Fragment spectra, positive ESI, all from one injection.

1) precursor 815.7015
184.0737,999 [C5H15NO4P+] 86.0971,48 [C5H12N+]
Best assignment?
[M+H]+ of SM 42:1;O2, C47H95N2O6P. tR 967 s. Energy setting: 27.5.

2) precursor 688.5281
311.2585,999 [C19H35O3+] 378.2771,217 [C19H41NO4P+] 97.0069,207 83.0862,133 [C6H11+] 280.3005,130 [C19H38N+] 133.0860,127 95.0862,125 [C7H11+] 89.0604,124 69.0707,121 [C5H9+] 325.2740,108 [C20H37O3+]
Which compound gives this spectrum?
The ion is C38H75NO7P+. Class: Glycerophospholipids. tR 692 s. Energy setting: 27.5.

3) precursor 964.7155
89.0604,999 [C4H9O2+] 133.0862,583 [C6H13O3+] 87.0447,256 [C4H7O2+] 85.1019,238 [C6H13+] 71.0864,226 [C5H11+] 226.9520,224 149.1178,166 [C7H17O3+] 117.0914,128 [C6H13O2+] 177.1125,126 [C8H17O4+] 73.0656,97 [C4H9O+]
What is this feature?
Likely formula C48H98O17 ([M+NH4]+, ion C48H102NO17+). tR 280 s. Energy setting: 27.5.
Ranked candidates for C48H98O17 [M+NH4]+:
CCCCCCCCCCCCCCCCOCCOCCOCCOCCOCCOCCOCCOCCOCCOCCOCCOCCOCCOCCOCCOCCO: 30%
not listed: 70%

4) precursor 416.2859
59.0500,999 [C3H7O+] 103.0759,513 [C5H11O2+] 115.0758,394 [C6H11O2+] 133.0863,230 [C6H13O3+] 71.0499,191 [C4H7O+] 85.0654,183 [C5H9O+] 127.0757,163 [C7H11O2+] 191.1281,162 [C9H19O4+] 159.1019,120 [C8H15O3+] 147.1019,97 [C7H15O3+]
Which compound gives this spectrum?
Likely formula C18H38O9 ([M+NH4]+, ion C18H42NO9+). tR 54 s. Energy setting: 27.5.
Ranked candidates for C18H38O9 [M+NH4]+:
COCC(OC)C(OC)C(OC)C(OC)C(OC)C(OC)C(COC)OC (in silico): 11%
COCC(OC)C(OC)C(COC)OC(COC)C(OC)C(COC)OC (in silico): 3%
not listed: 86%

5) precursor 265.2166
229.1954,999 [C17H25+ loss of 2 H2O] 159.1171,842 65.9620,533 189.1642,479 [C14H21+ loss of C3H8O2] 173.1329,378 247.2064,355 [C17H27O+ loss of H2O] 147.1170,252 [C11H15+] 265.2165,208 [C17H29O2+ precursor] 80.9486,201 141.0913,174 [C8H13O2+]
What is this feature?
The ion is C17H29O2+. tR 97 s. Energy setting: 27.5.

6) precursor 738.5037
184.0736,999 86.0971,48 [C5H12N+]
Best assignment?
The ion is C39H74NNaO8P+. Class: Glycerophospholipids. Another ion of the same compound would help confirm this. tR 599 s. Energy setting: 27.5.

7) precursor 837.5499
577.5201,999 [C37H69O4+] 95.0861,267 [C7H11+] 81.0706,200 [C6H9+] 83.0863,196 [C6H11+] 71.0863,165 [C5H11+] 109.1017,160 [C8H13+] 69.0707,121 [C5H9+] 85.1019,114 [C6H13+] 97.1018,109 [C7H13+] 123.1172,108 [C9H15+]
What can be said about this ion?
Likely formula C43H81O13P ([M+H]+, ion C43H82O13P+). Class: Glycerophospholipids. tR 546 s. Energy setting: 27.5.

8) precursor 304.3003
304.3004,999 [C21H38N+ precursor] 212.2377,170 [C14H30N+ loss of C7H8] 91.0549,164 [C7H7+] 58.0660,45 [C3H8N+] 90.9774,8 111.1173,6
Identity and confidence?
The ion is C21H38N+. Class: Benzene and substituted derivatives. tR 90 s. Energy setting: 27.5.

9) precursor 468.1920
395.1028,999 [C20H21NaO5P+ loss of C4H11N] 331.1311,746 451.1656,493 [C24H29NaO5P+ loss of NH3] 377.0922,354 433.1552,253 387.1935,244 165.0316,142 339.0394,122 [C16H13NaO5P+] 133.0863,93 89.0604,75
Which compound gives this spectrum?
Formula only (level 4): C24H32NO5P, [M+Na]+. tR 55 s. Energy setting: 27.5.

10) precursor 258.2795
258.2798,999 [C16H36NO+ precursor] 58.0661,219 [C3H8N+] 65.9285,143 223.1696,41 97.0059,37 240.2690,31 [C16H34N+ loss of H2O] 62.0610,29 [C2H8NO+] 65.9304,25 142.9392,24 57.0707,22 [C4H9+]
What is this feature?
The ion is C16H36NO+. tR 137 s. Energy setting: 27.5.

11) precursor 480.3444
104.1076,999 [C5H14NO+] 480.3462,677 [C24H51NO6P+ precursor] 86.0971,335 [C5H12N+] 184.0736,280 [C5H15NO4P+] 181.0262,194 [C5H10O5P+] 240.1002,177 [C8H19NO5P+] 97.0063,138 80.9486,122 125.0003,120 [C2H6O4P+] 90.9773,117
What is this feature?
Likely formula C24H50NO6P ([M+H]+, ion C24H51NO6P+). Class: Glycerophospholipids. tR 228 s. Energy setting: 27.5.

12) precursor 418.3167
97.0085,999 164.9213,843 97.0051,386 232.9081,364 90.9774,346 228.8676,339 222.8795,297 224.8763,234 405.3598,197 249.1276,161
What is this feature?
Unassigned. tR 240 s. Energy setting: 27.5.

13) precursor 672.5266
89.0604,999 [C4H9O2+] 133.0863,726 [C6H13O3+] 65.9651,530 65.9671,337 97.0068,300 71.0863,253 [C5H11+] 149.1176,225 [C7H17O3+] 57.0707,220 [C4H9+] 216.9237,213 177.1122,171 [C8H17O4+]
What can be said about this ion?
Likely formula C34H70O11 ([M+NH4]+, ion C34H74NO11+). Class: Organooxygen compounds. tR 241 s. Energy setting: 27.5.
Ranked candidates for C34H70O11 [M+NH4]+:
CCCCCCCCCCCCCCOCCOCCOCCOCCOCCOCCOCCOCCOCCOCCO: 44%
CCCCCCCOCCOCCOCCOCCOCCOCCOCCOCCOCCOCCOCCCCCCC: 17%
CCCCCCCCOCCOCCOCCOCCOCCOCCOCCOCCOCCOCCOCCCCCC: 7%
not listed: 32%

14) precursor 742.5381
184.0737,999 [C5H15NO4P+] 601.5203,109 [C39H69O4+] 86.0971,53 [C5H12N+]
What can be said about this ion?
The ion is C41H77NO8P+. Class: Glycerophospholipids. tR 649 s. Energy setting: 27.5.

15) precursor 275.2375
275.2375,999 [C19H31O+ precursor] 257.2270,635 [C19H29+ loss of H2O] 80.9486,483 95.0862,397 [C7H11+] 81.0706,267 [C6H9+] 133.1016,231 [C10H13+] 109.1016,213 [C8H13+] 137.1327,209 [C10H17+] 149.1329,200 [C11H17+] 140.0708,198
What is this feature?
The ion is C19H31O+. tR 123 s. Energy setting: 27.5.

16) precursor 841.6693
66.0460,999 97.0063,287 [C3H6KO+] 158.9643,184 90.9773,169 226.9517,162 146.0870,102 391.9731,102 600.4393,88 405.9619,87 133.9545,86
What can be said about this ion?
Best ion formula, uncertain: C51H94KO6+. tR 1183 s. Energy setting: 27.5.

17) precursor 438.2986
266.2846,999 [C18H36N+] 133.0862,808 89.0604,722 239.1493,474 284.2951,469 [C18H38NO+] 420.2877,170 177.1125,139 438.2984,130 [C21H45NO6P+ precursor] 97.0071,119 149.1176,103
Annotation?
[M+H]+ of C21H44NO6P. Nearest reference: LPE O-16:1; the fit is partial. Belongs to ether lysophosphatidylethanolamine. tR 235 s. Energy setting: 27.5.

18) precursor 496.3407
184.0737,999 [C5H15NO4P+] 86.0971,34 89.0603,31
Identity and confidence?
The ion is C24H51NO7P+. Class: Glycerophospholipids. tR 178 s. Energy setting: 27.5.

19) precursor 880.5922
603.5358,999 [C39H71O4+] 265.2537,176 [C18H33O+] 95.0862,161 [C7H11+] 83.0862,112 [C6H11+] 81.0706,110 [C6H9+] 69.0706,96 [C5H9+] 121.1015,80 [C9H13+] 97.0090,75 135.1171,74 [C10H15+] 97.1018,74 [C7H13+]
Identity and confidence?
phosphatidylinositol; PI 36:2; C45H83O13P; [M+NH4]+. tR 549 s. Energy setting: 27.5.

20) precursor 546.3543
104.1076,999 [C5H14NO+] 487.2806,943 [C23H45NaO7P+ loss of C3H9N] 146.9821,195 [C2H5NaO4P+] 216.9232,181 86.0972,96 [C5H12N+] 80.9486,87 341.3063,83 [C21H41O3+] 97.0080,82 90.9773,57 546.3537,54 [C26H54NNaO7P+ precursor]
Annotation?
Lipid LPC 18:0 (C26H54NO7P, [M+Na]+), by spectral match. Belongs to lysophosphatidylcholine. tR 279 s. Energy setting: 27.5.

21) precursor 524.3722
184.0737,999 [C5H15NO4P+] 86.0971,38
Best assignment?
The ion is C26H55NO7P+. Class: Glycerophospholipids. tR 260 s. Energy setting: 27.5.

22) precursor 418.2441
201.1125,999 [C10H17O4+] 129.0550,317 [C6H9O3+] 147.0655,236 [C6H11O4+] 183.1020,232 [C10H15O3+] 111.0446,114 [C6H7O2+] 401.2180,98 [C20H33O8+ loss of NH3] 171.1020,78 255.1596,57 [C14H23O4+] 101.0603,56 [C5H9O2+] 329.1599,51
What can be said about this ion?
Formula C20H32O8, ion [M+NH4]+. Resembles (AA-BD)2 cylic (O=C1CCCCC(=O)OCCCCOC(=O)CCCCC(=O)OCCCCO1) but not peak for peak; possibly an isomer. tR 58 s. Energy setting: 27.5.

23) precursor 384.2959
103.0760,999 [C5H11O2+] 59.0501,127 [C3H7O+] 343.1320,85 80.9486,73 163.1334,66 [C8H19O3+] 87.0448,56 [C4H7O2+] 97.0087,48 119.0709,41 [C5H11O3+] 101.0968,37 82.9455,34
What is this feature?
Likely formula C18H38O7 ([M+NH4]+, ion C18H42NO7+). Class: Organooxygen compounds. tR 80 s. Energy setting: 27.5.
Ranked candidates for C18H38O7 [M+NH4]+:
CCCCOCCOCCOCOCOCCOCCOCCCC (in silico): 21%
not listed: 79%

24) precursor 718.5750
184.0738,999 [C5H15NO4P+] 86.0971,39
What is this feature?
[M+H]+ of PC O-32:1, C40H80NO7P. tR 661 s. Energy setting: 27.5.

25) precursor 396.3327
89.0603,999 [C4H9O2+] 133.0862,953 [C6H13O3+] 66.0377,638 239.1494,547 [C10H23O6+] 66.0397,306 85.1019,231 [C6H13+] 71.0864,216 [C5H11+] 97.0059,210 97.0090,197 57.0708,170 [C4H9+]
What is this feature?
Likely formula C20H42O6 ([M+NH4]+, ion C20H46NO6+). Class: Organooxygen compounds. tR 121 s. Energy setting: 27.5.
Ranked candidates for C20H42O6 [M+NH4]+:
2-[2-[2-[2-(2-decoxyethoxy)ethoxy]ethoxy]ethoxy]ethanol, CCCCCCCCCCOCCOCCOCCOCCOCCO: 21%
CCCCCCCCC(C)OCCOCCOCCOCCOCCO: 9%
not listed: 70%

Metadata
Organism: Homo sapiens
MS platform: Thermo Q Exactive Orbitrap
Sample metadata: method: ACN phase; reversed phase C18; positive mode; extract: ACN phase; material: Adipocyte spheroids; strain: TERT-hWA; time: day 19; treatment: adipogenic differentiation cocktail
Title: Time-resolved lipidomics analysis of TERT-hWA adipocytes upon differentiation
